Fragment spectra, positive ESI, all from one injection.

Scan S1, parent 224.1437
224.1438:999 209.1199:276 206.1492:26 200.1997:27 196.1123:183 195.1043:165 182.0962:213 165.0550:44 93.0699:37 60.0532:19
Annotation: Likely formula C16H17N ([M+H]+, ion C16H18N+). tR 6.8 min.
Fragment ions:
  224.1438 precursor
  209.1199 C15H15N+•
  196.1123 C14H14N+
  195.1043 C14H13N+•
  182.0962 C13H12N+
  93.0699 C7H9+

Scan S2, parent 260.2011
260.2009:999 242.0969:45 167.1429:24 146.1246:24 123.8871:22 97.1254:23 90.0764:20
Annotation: Unassigned. tR 5.8 min.

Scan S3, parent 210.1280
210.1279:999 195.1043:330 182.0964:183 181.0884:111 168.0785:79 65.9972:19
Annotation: Likely formula C15H15N ([M+H]+, ion C15H16N+). Class: Indoles and derivatives. tR 6.5 min.
Fragment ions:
  210.1279 precursor
  195.1043 C14H13N+•
  182.0964 C13H12N+
  181.0884 C13H11N+•

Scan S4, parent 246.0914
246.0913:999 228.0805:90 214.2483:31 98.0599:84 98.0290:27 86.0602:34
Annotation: Level 4: C17H11NO | [M+H]+. tR 5.5 min.
Fragment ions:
  246.0913 precursor
  228.0805 C17H10N+

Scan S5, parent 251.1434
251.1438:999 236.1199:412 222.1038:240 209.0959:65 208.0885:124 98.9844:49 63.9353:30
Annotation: Ion formula C18H19O+; adduct and structure open. tR 5.4 min.
Fragment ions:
  251.1438 precursor
  236.1199 C17H16O+•
  222.1038 C16H14O+•
  209.0959 C15H13O+
  208.0885 C15H12O+•
Ranked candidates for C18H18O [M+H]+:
  5-[(4-propan-2-ylphenyl)methylidene]-2H-cyclopenta[b]pyran, CC(C)c1ccc(C=C2C=CC3=C2C=CCO3)cc1 (0.08)
  9-ethyl-2-methoxy-10-methylphenanthrene, CCc1c(C)c2cc(OC)ccc2c2ccccc12 (0.04)
  something else (0.88)

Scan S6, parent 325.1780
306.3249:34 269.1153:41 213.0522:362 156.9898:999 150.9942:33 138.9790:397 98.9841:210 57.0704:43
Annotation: Likely formula C14H29O6P ([M+H]+, ion C14H30O6P+). Class: Organic phosphonic acids and derivatives. tR 6.3 min.
Fragment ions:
  269.1153 C10H22O6P+
  213.0522 C6H14O6P+
  156.9898 C2H6O6P+
  138.9790 C2H4O5P+
  98.9841 H4O4P+
  57.0704 C4H9+

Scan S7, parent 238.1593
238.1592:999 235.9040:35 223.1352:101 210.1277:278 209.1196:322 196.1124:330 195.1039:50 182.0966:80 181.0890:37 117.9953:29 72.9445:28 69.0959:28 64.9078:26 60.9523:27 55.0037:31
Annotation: Likely formula C17H19N ([M+H]+, ion C17H20N+). Class: Indoles and derivatives. tR 7.1 min.
Fragment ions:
  238.1592 precursor
  223.1352 C16H17N+•
  210.1277 C15H16N+
  209.1196 C15H15N+•
  196.1124 C14H14N+
  195.1039 C14H13N+•
  182.0966 C13H12N+
  181.0890 C13H11N+•

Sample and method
Source given for the study: environmental samples
Instrument: Q Exactive
Study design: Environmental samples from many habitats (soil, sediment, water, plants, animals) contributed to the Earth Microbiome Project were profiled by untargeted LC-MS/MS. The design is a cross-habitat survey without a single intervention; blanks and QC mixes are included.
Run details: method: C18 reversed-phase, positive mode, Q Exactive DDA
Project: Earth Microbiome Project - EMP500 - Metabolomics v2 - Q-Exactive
